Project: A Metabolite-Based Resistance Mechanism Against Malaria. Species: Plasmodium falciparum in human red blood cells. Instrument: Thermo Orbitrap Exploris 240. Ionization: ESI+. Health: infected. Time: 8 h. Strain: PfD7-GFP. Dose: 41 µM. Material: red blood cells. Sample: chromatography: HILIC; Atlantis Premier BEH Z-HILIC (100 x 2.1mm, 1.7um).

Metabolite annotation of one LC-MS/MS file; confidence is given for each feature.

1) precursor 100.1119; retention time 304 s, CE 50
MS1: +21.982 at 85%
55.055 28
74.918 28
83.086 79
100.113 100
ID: Composition C6H14N+; not identified further. Confidence 1.00.
Peak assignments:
m/z 55.055 C4H7+ (C2H7N lost)
m/z 83.086 C6H11+ (NH3 lost)
m/z 100.113 C6H14N+ (precursor)

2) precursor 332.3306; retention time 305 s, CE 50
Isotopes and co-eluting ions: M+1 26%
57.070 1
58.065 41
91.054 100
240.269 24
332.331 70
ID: [M]+ of C23H42N: Benzyl-dimethyl-tetradecylammonium, CCCCCCCCCCCCCC[N+](C)(C)Cc1ccccc1, or an isomer much like it. Likely class: Benzene and substituted derivatives. Confidence 0.97.
Structure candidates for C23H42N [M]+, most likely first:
Benzyl-dimethyl-tetradecylammonium, CCCCCCCCCCCCCC[N+](C)(C)Cc1ccccc1, p=97%
none of these, p=3%
Peak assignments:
m/z 58.065 C3H8N+
m/z 91.054 C7H7+
m/z 240.269 C16H34N+ (C7H8 lost)
m/z 332.331 C23H42N+ (precursor)

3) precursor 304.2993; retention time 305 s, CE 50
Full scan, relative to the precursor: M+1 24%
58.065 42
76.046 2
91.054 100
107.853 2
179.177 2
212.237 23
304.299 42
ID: Composition C21H38N+; not identified further. Likely class: Benzene and substituted derivatives. Confidence 1.00.
Peak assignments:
m/z 58.065 C3H8N+
m/z 91.054 C7H7+
m/z 212.237 C14H30N+ (C7H8 lost)
m/z 304.299 C21H38N+ (precursor)

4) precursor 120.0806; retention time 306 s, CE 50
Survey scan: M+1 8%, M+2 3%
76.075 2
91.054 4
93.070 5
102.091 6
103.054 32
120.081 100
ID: Composition C8H10N+; not identified further. Possibly formed in the source. Confidence 0.99.
Peak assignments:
m/z 91.054 C7H7+ (CH3N lost)
m/z 93.070 C7H9+ (HCN lost)
m/z 103.054 C8H7+ (NH3 lost)
m/z 120.081 C8H10N+ (precursor)

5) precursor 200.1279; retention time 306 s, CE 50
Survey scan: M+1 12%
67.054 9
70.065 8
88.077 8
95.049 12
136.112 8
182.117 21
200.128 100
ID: Likely formula C10H17NO3 ([M+H]+, ion C10H18NO3+). Confidence 0.96.
Peak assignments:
m/z 67.054 C5H7+ (C5H11NO3 lost)
m/z 70.065 C4H8N+ (C6H10O3 lost)
m/z 88.077 C4H10NO+ (C6H8O2 lost)
m/z 95.049 C6H7O+ (C4H11NO2 lost)
m/z 136.112 C9H14N+ (CH2O2 + H2O lost)
m/z 182.117 C10H16NO2+ (H2O lost)
m/z 200.128 C10H18NO3+ (precursor)

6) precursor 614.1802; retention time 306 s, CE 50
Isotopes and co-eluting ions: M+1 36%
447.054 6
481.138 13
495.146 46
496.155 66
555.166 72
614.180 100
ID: Not annotated.

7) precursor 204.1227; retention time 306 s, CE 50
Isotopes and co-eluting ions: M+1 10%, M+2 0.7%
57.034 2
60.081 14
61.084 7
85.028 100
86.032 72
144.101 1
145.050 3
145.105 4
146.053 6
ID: Composition C9H18NO4+; not identified further. Confidence 1.00.
Structure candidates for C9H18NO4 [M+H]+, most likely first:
Acetylcarnitine, CC(=O)OC(CC(=O)O)C[N+](C)(C)C, p=30%
none of these, p=70%
Peak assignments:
m/z 60.081 C3H10N+ (C6H8O4 lost)
m/z 85.028 C4H5O2+ (C5H13NO2 lost)

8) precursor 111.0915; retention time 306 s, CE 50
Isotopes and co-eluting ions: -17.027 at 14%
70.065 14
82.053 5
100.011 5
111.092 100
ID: Composition C6H11N2+; not identified further. Confidence 0.99.
Peak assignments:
m/z 70.065 C4H8N+ (C2H3N lost)
m/z 111.092 C6H11N2+ (precursor)

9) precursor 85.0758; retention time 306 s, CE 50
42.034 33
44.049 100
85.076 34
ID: Composition C4H9N2+; not identified further. Confidence 0.98.
Peak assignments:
m/z 42.034 C2H4N+ (C2H5N lost)
m/z 44.049 C2H6N+ (C2H3N lost)
m/z 85.076 C4H9N2+ (precursor)

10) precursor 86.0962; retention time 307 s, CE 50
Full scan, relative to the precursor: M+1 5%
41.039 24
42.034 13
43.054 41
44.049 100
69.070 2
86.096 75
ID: Composition C5H12N+; not identified further. Possibly formed in the source. Confidence 1.00.
Peak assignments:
m/z 41.039 C3H5+ (C2H7N lost)
m/z 42.034 C2H4N+ (C3H8 lost)
m/z 43.054 C3H7+ (C2H5N lost)
m/z 44.049 C2H6N+ (C3H6 lost)
m/z 86.096 C5H12N+ (precursor)

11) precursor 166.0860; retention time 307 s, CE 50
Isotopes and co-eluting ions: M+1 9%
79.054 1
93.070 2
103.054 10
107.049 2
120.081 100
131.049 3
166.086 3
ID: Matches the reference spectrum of Phenylalanine. Formula C9H11NO2, ion [M+H]+, structure NC(Cc1ccccc1)C(=O)O. (Organic acids and derivatives / Carboxylic acids and derivatives).
Peak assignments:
m/z 79.054 C6H7+ (C3H5NO2 lost)
m/z 93.070 C7H9+ (C2H3NO2 lost)
m/z 103.054 C8H7+ (CH5NO2 lost)
m/z 107.049 C7H7O+ (C2H5NO lost)
m/z 120.081 C8H10N+ (CH2O2 lost)
m/z 131.049 C9H7O+ (H2O + NH3 lost)
m/z 166.086 C9H12NO2+ (precursor)

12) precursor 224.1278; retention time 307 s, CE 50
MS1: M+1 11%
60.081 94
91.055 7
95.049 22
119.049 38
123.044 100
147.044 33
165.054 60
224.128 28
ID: Composition C12H18NO3+; not identified further. Likely class: Carboxylic acids and derivatives. Confidence 1.00.
Peak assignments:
m/z 60.081 C3H10N+ (C9H8O3 lost)
m/z 91.055 C7H7+ (C5H11NO3 lost)
m/z 95.049 C6H7O+ (C6H11NO2 lost)
m/z 119.049 C8H7O+ (C4H11NO2 lost)
m/z 123.044 C7H7O2+ (C5H11NO lost)
m/z 147.044 C9H7O2+ (C3H11NO lost)
m/z 165.054 C9H9O3+ (C3H9N lost)
m/z 224.128 C12H18NO3+ (precursor)

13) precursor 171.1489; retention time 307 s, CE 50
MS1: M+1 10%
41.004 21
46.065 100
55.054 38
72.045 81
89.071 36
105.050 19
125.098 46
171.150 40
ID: Likely formula C9H18N2O ([M+H]+, ion C9H19N2O+). Likely class: Organic carbonic acids and derivatives. Confidence 0.98.
Structure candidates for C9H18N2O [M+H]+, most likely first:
3-Cyclohexyl-1,1-dimethylurea, CN(C)C(=O)NC1CCCCC1, p=34%
none of these, p=66%
Peak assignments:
m/z 46.065 C2H8N+ (C7H11NO lost)
m/z 55.054 C4H7+ (C5H12N2O lost)
m/z 72.045 C3H6NO+ (C6H13N lost)
m/z 89.071 C3H9N2O+ (C6H10 lost)
m/z 171.150 C9H19N2O+ (precursor)

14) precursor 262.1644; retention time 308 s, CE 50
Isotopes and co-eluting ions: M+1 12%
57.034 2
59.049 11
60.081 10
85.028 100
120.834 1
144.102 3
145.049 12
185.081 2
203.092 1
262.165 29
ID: acylcarnitine; CAR 5:0;O; C12H23NO5; [M+H]+. Only the carbons, unsaturation and extra oxygens of the chain are known.
Peak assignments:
m/z 59.049 C3H7O+
m/z 60.081 C3H10N+
m/z 85.028 C4H5O2+ (C8H19NO3 lost)
m/z 145.049 C6H9O4+ (C6H15NO lost)
m/z 262.165 C12H24NO5+ (precursor)

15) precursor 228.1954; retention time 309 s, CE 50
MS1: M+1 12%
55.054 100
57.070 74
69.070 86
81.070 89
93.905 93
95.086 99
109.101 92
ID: Composition C13H26NO2+; not identified further. Confidence 1.00.
Peak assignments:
m/z 55.054 C4H7+ (C9H19NO2 lost)
m/z 57.070 C4H9+ (C9H17NO2 lost)
m/z 69.070 C5H9+ (C8H17NO2 lost)
m/z 81.070 C6H9+ (C7H17NO2 lost)
m/z 95.086 C7H11+ (C6H15NO2 lost)
m/z 109.101 C8H13+ (C5H13NO2 lost)

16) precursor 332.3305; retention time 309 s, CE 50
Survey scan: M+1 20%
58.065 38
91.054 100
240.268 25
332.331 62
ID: [M]+ of C23H42N: Benzyl-dimethyl-tetradecylammonium, CCCCCCCCCCCCCC[N+](C)(C)Cc1ccccc1, or an isomer much like it. Likely class: Benzene and substituted derivatives. Confidence 0.97.
Structure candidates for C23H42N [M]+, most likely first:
Benzyl-dimethyl-tetradecylammonium, CCCCCCCCCCCCCC[N+](C)(C)Cc1ccccc1, p=97%
none of these, p=3%
Peak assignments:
m/z 58.065 C3H8N+
m/z 91.054 C7H7+
m/z 240.268 C16H34N+ (C7H8 lost)
m/z 332.331 C23H42N+ (precursor)

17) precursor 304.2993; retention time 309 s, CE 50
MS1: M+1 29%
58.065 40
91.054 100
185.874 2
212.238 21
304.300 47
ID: [M]+ of C21H38N: Benzododecinium, CCCCCCCCCCCC[N+](C)(C)Cc1ccccc1, or an isomer much like it. Likely class: Benzene and substituted derivatives. Confidence 0.97.
Structure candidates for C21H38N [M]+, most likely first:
Benzododecinium, CCCCCCCCCCCC[N+](C)(C)Cc1ccccc1, p=97%
none of these, p=3%
Peak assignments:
m/z 58.065 C3H8N+
m/z 91.054 C7H7+
m/z 212.238 C14H30N+ (C7H8 lost)
m/z 304.300 C21H38N+ (precursor)

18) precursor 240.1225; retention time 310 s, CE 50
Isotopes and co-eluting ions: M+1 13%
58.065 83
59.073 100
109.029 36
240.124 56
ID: Composition C12H18NO4+; not identified further. Confidence 0.98.
Peak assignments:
m/z 58.065 C3H8N+ (C9H10O4 lost)
m/z 109.029 C6H5O2+ (C6H13NO2 lost)
m/z 240.124 C12H18NO4+ (precursor)

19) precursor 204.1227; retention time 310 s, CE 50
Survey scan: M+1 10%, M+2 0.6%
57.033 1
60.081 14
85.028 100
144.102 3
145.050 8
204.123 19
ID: Composition C9H18NO4+; not identified further. Likely class: Carboxylic acids and derivatives. Confidence 1.00.
Peak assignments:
m/z 60.081 C3H10N+ (C6H8O4 lost)
m/z 85.028 C4H5O2+ (C5H13NO2 lost)
m/z 145.050 C6H9O4+ (C3H9N lost)
m/z 204.123 C9H18NO4+ (precursor)

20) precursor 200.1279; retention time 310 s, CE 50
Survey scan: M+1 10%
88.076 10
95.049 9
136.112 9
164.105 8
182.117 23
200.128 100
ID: Composition C10H18NO3+; not identified further. Confidence 0.99.
Peak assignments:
m/z 88.076 C4H10NO+ (C6H8O2 lost)
m/z 95.049 C6H7O+ (C4H11NO2 lost)
m/z 136.112 C9H14N+ (CH2O2 + H2O lost)
m/z 182.117 C10H16NO2+ (H2O lost)
m/z 200.128 C10H18NO3+ (precursor)

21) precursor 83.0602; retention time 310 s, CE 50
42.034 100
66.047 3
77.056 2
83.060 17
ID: Composition C4H7N2+; not identified further. Confidence 1.00.
Peak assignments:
m/z 42.034 C2H4N+ (C2H3N lost)
m/z 83.060 C4H7N2+ (precursor)

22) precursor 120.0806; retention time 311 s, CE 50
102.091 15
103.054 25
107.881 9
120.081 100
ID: Composition C8H10N+; not identified further. Possibly formed in the source. Confidence 1.00.
Peak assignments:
m/z 103.054 C8H7+ (NH3 lost)
m/z 120.081 C8H10N+ (precursor)

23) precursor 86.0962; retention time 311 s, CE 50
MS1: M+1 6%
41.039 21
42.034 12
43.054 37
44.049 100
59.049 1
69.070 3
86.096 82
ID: Composition C5H12N+; not identified further. Possibly formed in the source. Confidence 1.00.
Peak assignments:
m/z 41.039 C3H5+ (C2H7N lost)
m/z 42.034 C2H4N+ (C3H8 lost)
m/z 43.054 C3H7+ (C2H5N lost)
m/z 44.049 C2H6N+ (C3H6 lost)
m/z 86.096 C5H12N+ (precursor)

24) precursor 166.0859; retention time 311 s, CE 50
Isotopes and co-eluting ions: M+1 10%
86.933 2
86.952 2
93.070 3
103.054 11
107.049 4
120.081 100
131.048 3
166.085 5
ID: C9H11NO2, seen as [M+H]+. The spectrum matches Phenylalanine, NC(Cc1ccccc1)C(=O)O (MSI level 2).
Peak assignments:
m/z 93.070 C7H9+ (C2H3NO2 lost)
m/z 103.054 C8H7+ (CH5NO2 lost)
m/z 107.049 C7H7O+ (C2H5NO lost)
m/z 120.081 C8H10N+ (CH2O2 lost)
m/z 131.048 C9H7O+ (H2O + NH3 lost)
m/z 166.085 C9H12NO2+ (precursor)

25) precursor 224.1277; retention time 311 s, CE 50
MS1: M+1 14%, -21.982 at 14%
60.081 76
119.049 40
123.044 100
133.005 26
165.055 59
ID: Composition C12H18NO3+; not identified further. Confidence 1.00.
Peak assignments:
m/z 60.081 C3H10N+ (C9H8O3 lost)
m/z 119.049 C8H7O+ (C4H11NO2 lost)
m/z 123.044 C7H7O2+ (C5H11NO lost)
m/z 165.055 C9H9O3+ (C3H9N lost)

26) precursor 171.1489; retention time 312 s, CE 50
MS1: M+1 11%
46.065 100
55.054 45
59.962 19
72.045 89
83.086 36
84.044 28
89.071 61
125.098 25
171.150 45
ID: C9H18N2O, seen as [M+H]+; assigned to 3-Cyclohexyl-1,1-dimethylurea, CN(C)C(=O)NC1CCCCC1. Likely class: Organic carbonic acids and derivatives. Confidence 0.91.
Structure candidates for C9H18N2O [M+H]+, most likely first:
3-Cyclohexyl-1,1-dimethylurea, CN(C)C(=O)NC1CCCCC1, p=91%
none of these, p=9%
Peak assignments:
m/z 46.065 C2H8N+ (C7H11NO lost)
m/z 55.054 C4H7+ (C5H12N2O lost)
m/z 72.045 C3H6NO+ (C6H13N lost)
m/z 83.086 C6H11+ (C3H8N2O lost)
m/z 84.044 C4H6NO+ (C5H13N lost)
m/z 89.071 C3H9N2O+ (C6H10 lost)
m/z 171.150 C9H19N2O+ (precursor)

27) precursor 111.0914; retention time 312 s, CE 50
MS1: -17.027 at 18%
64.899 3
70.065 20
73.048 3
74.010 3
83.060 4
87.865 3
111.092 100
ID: Composition C6H11N2+; not identified further. Confidence 0.99.
Peak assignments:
m/z 70.065 C4H8N+ (C2H3N lost)
m/z 83.060 C4H7N2+ (C2H4 lost)
m/z 111.092 C6H11N2+ (precursor)

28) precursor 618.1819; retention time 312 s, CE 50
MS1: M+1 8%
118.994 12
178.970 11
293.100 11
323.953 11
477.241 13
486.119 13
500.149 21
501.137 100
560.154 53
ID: Not annotated.

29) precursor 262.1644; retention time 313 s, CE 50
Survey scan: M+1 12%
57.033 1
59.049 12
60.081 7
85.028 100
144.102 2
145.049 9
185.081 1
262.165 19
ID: CAR 5:0;O, C12H23NO5, [M+H]+; acylcarnitine by its class-specific fragments. The places of the oxygens and of any double bond are not determined.
Peak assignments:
m/z 59.049 C3H7O+
m/z 60.081 C3H10N+
m/z 85.028 C4H5O2+ (C8H19NO3 lost)
m/z 145.049 C6H9O4+ (C6H15NO lost)
m/z 262.165 C12H24NO5+ (precursor)

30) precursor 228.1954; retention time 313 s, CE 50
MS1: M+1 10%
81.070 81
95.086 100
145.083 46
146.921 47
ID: Composition C13H26NO2+; not identified further. Confidence 1.00.
Peak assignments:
m/z 81.070 C6H9+ (C7H17NO2 lost)
m/z 95.086 C7H11+ (C6H15NO2 lost)
